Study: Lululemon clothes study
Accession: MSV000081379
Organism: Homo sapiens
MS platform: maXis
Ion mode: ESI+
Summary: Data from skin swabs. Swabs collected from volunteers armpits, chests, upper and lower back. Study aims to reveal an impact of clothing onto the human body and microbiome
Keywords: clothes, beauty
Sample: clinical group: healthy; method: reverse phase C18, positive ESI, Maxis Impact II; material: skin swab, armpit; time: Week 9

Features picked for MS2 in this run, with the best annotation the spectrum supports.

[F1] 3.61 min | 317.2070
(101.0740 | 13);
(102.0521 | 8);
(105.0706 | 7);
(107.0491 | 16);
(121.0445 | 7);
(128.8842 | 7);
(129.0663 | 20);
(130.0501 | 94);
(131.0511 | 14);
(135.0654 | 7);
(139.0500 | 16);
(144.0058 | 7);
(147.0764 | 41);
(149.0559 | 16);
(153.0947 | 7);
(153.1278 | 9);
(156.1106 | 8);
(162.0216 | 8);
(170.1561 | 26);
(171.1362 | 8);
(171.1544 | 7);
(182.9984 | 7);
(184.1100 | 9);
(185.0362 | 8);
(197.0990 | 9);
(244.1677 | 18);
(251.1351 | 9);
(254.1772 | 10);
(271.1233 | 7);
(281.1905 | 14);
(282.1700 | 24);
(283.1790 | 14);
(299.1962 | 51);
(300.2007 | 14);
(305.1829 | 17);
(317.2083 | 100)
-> C15H29N2O5+; most likely C15H28N2O5 as [M+H]+. No structure assigned. Likely class: Carboxylic acids and derivatives.
Possible structures for C15H28N2O5 [M+H]+ (probability): 3-hydroxydecanoyl glutamine, CCCCCCCC(O)CC(=O)NC(CCC(N)=O)C(=O)O (in silico) 0.05; CCCCCC(O)CCCC(=O)NC(CCC(N)=O)C(=O)O (in silico) 0.03; none of these 0.92

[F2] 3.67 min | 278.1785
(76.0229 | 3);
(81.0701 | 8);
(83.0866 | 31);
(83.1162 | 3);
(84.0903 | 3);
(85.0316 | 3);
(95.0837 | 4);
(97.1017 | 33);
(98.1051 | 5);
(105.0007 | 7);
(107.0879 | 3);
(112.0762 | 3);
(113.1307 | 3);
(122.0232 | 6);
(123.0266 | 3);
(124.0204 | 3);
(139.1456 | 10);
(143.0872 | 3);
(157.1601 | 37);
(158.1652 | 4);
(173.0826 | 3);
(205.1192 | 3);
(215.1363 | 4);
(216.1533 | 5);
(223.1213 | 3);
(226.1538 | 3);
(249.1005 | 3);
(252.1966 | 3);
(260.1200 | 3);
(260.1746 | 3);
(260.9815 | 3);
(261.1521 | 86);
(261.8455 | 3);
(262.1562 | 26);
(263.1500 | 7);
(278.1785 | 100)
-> Ion formula C13H28NO3S+; adduct and structure open. Likely class: Carboxylic acids and derivatives.

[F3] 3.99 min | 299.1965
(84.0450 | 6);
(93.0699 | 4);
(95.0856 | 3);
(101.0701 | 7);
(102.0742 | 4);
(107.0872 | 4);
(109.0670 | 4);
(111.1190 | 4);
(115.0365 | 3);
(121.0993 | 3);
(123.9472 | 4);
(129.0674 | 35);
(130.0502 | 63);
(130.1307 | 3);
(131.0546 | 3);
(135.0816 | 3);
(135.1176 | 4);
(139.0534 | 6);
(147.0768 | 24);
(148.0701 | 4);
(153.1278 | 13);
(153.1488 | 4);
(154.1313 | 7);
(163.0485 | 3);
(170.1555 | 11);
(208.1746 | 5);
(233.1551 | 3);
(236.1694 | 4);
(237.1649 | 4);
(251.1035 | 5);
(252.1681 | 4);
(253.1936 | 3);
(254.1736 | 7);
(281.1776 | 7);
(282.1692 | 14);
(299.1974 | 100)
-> C15H27N2O4+; most likely C15H26N2O4 as [M+H]+. No structure assigned. Likely class: Carboxylic acids and derivatives.

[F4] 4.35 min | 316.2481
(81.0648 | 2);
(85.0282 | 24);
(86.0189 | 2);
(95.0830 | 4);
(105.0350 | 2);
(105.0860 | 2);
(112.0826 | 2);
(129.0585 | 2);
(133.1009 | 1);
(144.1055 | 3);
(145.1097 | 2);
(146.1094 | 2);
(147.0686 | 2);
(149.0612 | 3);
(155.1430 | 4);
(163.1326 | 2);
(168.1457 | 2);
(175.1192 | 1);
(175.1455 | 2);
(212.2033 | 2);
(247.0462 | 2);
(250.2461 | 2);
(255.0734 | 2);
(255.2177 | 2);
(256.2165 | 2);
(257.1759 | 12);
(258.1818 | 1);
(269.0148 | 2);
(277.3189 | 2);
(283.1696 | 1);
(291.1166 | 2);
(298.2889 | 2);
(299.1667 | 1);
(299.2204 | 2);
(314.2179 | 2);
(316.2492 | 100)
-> Ion formula C17H34NO4+; adduct and structure open. Likely class: Fatty Acyls.

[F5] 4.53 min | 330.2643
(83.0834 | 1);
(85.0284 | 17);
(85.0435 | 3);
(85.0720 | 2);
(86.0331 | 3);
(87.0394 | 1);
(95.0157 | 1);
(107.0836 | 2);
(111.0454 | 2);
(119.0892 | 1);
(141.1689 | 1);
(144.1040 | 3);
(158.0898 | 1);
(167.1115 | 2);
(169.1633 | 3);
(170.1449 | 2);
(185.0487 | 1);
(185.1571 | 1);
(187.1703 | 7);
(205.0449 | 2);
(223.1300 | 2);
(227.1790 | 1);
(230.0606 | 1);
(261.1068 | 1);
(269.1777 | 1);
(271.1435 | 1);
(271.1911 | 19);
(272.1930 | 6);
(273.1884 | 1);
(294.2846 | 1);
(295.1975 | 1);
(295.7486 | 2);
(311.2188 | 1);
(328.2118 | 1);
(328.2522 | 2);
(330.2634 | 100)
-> CAR 11:0, C18H35NO4, [M+H]+; acylcarnitine by its class-specific fragments. The spectrum gives chain length, not branching or attachment site.

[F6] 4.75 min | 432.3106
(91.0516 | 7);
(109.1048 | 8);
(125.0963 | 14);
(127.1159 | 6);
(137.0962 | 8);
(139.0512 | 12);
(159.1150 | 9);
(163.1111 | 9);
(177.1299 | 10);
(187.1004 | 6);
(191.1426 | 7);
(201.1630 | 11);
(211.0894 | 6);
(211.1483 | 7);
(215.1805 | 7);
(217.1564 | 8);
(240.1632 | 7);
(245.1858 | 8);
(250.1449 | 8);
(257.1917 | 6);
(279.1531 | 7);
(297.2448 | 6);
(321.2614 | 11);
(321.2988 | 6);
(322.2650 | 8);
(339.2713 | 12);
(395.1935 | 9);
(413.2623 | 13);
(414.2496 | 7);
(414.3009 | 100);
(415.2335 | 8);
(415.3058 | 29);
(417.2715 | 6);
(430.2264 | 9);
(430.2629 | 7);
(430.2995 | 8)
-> Ion formula C26H42NO4+; adduct and structure open.

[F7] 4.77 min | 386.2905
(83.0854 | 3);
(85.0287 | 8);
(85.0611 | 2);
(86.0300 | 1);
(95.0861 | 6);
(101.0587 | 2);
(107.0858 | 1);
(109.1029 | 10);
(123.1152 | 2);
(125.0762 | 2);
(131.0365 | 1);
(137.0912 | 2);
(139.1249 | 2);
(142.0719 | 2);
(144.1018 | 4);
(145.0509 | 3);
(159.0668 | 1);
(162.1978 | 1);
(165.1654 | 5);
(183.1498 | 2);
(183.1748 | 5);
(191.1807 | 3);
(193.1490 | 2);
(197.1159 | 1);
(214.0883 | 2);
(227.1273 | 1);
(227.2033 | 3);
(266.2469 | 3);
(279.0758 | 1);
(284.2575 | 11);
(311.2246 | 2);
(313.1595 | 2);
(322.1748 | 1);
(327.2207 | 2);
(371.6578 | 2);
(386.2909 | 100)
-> Assigned ions: 284.2575 C17H34NO2+, 183.1748 C12H23O+, 165.1654 C12H21+, 109.1029 C8H13+, 95.0861 C7H11+, 85.0287 C4H5O2+. [M+H]+ of CAR 14:1;O, C21H39NO5 (rule-based lipid annotation).

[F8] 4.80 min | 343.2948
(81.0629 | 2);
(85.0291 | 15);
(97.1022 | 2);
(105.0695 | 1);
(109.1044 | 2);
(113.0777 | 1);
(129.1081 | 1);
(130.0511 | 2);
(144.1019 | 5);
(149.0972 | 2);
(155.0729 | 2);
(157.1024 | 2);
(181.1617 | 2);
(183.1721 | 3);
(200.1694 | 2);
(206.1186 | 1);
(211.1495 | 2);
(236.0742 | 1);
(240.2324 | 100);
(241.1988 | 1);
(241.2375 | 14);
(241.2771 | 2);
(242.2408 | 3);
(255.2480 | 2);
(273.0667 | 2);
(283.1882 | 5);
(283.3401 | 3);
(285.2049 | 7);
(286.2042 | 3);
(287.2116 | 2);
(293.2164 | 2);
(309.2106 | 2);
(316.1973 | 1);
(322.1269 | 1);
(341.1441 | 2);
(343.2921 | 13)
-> [M]+ of C19H39N2O3: Lauramidopropyl betaine, CCCCCCCCCCCC(=O)NCCC[N+](C)(C)CC(=O)[O-], or an isomer much like it. Likely class: Carboxylic acids and derivatives.
Possible structures for C19H38N2O3 [M]+ (probability): Lauramidopropyl betaine, CCCCCCCCCCCC(=O)NCCC[N+](C)(C)CC(=O)[O-] 0.93; none of these 0.07

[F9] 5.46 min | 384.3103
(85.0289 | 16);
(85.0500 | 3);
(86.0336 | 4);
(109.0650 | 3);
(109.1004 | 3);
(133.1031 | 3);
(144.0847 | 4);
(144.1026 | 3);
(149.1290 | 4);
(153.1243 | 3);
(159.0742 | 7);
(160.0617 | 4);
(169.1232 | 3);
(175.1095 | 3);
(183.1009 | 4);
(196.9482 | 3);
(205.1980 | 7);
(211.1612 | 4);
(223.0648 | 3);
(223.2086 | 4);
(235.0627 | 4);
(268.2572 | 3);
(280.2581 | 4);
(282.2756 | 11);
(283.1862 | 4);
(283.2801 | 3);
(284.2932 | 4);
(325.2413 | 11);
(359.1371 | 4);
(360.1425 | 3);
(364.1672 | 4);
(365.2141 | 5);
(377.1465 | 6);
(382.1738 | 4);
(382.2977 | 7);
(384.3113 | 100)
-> Level 3: CAR 15:1 | C22H41NO4 | [M+H]+.

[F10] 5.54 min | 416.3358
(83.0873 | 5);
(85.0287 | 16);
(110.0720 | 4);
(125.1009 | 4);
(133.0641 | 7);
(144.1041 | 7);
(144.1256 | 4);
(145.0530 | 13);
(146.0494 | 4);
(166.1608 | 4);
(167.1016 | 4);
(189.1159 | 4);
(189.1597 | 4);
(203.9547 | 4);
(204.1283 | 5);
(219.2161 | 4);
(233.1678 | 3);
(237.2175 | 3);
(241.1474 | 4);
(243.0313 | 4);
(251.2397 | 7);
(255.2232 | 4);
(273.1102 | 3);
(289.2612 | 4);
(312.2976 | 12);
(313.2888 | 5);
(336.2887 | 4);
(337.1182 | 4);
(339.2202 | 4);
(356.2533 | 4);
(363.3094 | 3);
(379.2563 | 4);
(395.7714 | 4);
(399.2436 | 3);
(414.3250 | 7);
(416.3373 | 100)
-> Level 3: CAR 16:0;O | C23H45NO5 | [M+H]+. The places of the oxygens and of any double bond are not determined.

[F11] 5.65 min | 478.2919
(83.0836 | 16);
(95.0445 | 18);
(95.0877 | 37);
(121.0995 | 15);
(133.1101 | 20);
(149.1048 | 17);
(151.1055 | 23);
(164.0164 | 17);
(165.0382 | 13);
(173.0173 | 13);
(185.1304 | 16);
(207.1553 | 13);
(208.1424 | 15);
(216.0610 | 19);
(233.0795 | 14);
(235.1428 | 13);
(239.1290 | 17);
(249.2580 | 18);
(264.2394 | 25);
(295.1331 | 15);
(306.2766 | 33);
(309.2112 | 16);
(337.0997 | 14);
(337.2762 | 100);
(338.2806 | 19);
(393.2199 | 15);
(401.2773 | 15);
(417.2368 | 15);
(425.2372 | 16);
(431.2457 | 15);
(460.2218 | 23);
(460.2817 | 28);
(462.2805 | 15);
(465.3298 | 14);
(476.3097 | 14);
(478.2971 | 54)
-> Assigned ions: 460.2817 C23H43NO6P+, 337.2762 C21H37O3+, 306.2766 C20H36NO+, 216.0610 C5H15NO6P+. Lipid: LPE 18:2 (C23H44NO7P, [M+H]+). Double-bond position and branching are not determined.

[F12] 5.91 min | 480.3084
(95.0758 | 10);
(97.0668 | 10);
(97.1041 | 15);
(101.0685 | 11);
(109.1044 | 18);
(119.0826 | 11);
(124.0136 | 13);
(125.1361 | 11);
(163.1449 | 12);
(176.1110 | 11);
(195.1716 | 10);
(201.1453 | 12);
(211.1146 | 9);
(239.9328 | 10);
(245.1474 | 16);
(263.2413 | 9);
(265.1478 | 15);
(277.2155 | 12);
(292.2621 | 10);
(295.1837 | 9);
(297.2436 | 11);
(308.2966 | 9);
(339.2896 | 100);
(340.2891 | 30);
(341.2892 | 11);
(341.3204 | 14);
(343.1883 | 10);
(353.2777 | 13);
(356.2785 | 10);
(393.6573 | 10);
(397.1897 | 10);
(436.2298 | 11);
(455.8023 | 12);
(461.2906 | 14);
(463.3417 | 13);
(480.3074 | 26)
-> Fragments: 356.2785 C20H38NO4+, 353.2777 C18H42O4P+, 343.1883 C14H32O7P+, 339.2896 C21H39O3+, 297.2436 C18H33O3+, 292.2621 C19H34NO+. Fragments are those of a lysophosphatidylethanolamine. Mass fits LPE 18:1, C23H46NO7P, as [M+H]+.

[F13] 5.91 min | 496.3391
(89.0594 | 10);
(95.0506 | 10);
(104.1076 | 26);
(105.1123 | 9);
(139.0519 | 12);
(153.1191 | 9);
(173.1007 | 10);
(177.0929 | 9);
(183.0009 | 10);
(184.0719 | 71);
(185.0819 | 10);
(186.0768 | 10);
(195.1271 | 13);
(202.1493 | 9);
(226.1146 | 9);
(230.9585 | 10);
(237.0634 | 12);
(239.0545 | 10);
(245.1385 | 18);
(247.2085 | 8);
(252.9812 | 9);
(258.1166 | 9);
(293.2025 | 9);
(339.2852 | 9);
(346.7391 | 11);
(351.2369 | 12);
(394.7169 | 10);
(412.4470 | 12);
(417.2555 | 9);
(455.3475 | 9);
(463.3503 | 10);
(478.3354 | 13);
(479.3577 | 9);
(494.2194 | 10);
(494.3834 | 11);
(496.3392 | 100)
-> Assigned ions: 185.0819 C9H13O4+, 184.0719 C5H15NO4P+, 139.0519 C4H12O3P+, 104.1076 C5H14NO+. Lipid: LPC 16:0 (C24H50NO7P, [M+H]+).

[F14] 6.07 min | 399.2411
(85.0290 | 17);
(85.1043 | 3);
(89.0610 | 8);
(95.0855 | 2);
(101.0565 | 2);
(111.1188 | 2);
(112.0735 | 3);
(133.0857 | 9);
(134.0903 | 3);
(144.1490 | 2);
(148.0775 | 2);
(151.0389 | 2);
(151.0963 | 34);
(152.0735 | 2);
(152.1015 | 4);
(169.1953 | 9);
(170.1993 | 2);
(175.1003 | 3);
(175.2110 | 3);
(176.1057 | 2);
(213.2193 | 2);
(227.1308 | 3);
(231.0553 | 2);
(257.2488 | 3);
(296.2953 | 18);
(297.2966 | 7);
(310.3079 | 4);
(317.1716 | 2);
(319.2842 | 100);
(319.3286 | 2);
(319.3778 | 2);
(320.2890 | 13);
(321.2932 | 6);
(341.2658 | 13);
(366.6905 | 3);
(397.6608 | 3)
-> Fragments: 319.2842 C18H39O4+, 151.0963 C6H15O4+, 133.0857 C6H13O3+, 85.0290 C4H5O2+. C18H39O7S+; most likely C18H38O7S as [M+H]+. No structure assigned.
Possible structures for C18H38O7S [M+H]+ (probability): 2-[2-(2-dodecoxyethoxy)ethoxy]ethyl hydrogen sulfate, CCCCCCCCCCCCOCCOCCOCCOS(=O)(=O)O 0.50; none of these 0.50

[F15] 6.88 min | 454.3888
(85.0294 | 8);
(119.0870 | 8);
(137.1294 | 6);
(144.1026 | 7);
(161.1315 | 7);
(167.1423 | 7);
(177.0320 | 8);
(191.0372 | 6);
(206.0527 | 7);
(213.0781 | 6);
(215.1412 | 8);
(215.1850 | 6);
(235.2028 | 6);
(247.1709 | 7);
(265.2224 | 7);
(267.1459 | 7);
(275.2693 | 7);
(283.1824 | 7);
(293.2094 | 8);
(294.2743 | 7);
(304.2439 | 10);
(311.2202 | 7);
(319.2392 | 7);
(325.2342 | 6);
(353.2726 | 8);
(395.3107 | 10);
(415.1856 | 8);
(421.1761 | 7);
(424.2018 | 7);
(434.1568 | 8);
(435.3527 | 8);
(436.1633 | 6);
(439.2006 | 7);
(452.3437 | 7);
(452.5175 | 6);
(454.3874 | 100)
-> CAR 20:1, C27H51NO4, [M+H]+; acylcarnitine by its class-specific fragments.

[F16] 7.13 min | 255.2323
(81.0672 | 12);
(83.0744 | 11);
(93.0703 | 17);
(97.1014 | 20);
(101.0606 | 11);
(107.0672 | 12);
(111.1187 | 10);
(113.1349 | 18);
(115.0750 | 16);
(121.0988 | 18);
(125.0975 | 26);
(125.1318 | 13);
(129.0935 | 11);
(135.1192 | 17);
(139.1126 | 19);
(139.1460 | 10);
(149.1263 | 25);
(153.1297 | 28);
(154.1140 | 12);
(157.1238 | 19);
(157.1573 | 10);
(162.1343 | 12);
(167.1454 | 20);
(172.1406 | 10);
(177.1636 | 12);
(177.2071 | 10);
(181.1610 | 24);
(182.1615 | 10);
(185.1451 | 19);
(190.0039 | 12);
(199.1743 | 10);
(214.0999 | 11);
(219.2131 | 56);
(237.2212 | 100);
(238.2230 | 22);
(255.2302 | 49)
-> Assigned ions: 237.2212 C16H29O+, 219.2131 C16H27+, 181.1610 C12H21O+, 139.1126 C9H15O+, 125.0975 C8H13O+, 97.1014 C7H13+. Ion formula C16H31O2+; adduct and structure open.

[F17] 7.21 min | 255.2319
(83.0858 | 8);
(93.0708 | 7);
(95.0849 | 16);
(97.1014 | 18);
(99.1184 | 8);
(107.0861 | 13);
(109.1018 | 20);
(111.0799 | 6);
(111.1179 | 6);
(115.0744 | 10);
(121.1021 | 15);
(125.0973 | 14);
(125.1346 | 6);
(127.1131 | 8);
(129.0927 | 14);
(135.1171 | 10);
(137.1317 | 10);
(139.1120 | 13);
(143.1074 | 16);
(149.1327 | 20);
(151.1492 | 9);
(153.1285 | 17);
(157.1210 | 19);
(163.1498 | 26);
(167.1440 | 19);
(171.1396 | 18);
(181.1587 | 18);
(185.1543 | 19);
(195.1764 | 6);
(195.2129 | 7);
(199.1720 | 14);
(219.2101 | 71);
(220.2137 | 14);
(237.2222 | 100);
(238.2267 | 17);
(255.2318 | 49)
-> Fragments: 237.2222 C16H29O+, 219.2101 C16H27+, 109.1018 C8H13+. Ion formula C16H31O2+; adduct and structure open.

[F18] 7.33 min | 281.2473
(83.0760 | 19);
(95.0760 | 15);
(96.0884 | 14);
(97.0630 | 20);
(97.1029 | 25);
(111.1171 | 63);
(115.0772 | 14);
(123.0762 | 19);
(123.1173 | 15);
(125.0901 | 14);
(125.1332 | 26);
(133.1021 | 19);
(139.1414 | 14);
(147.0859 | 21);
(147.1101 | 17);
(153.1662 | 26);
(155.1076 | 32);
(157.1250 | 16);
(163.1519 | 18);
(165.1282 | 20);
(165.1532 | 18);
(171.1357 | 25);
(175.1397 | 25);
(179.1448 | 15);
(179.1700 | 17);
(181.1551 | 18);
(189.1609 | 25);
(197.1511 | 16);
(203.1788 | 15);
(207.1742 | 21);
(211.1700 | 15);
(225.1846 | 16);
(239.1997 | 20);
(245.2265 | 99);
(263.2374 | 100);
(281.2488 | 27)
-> Peaks explained: 263.2374 C18H31O+, 245.2265 C18H29+, 155.1076 C9H15O2+, 125.1332 C9H17+, 111.1171 C8H15+, 97.1029 C7H13+. Ion formula C18H33O2+; adduct and structure open.
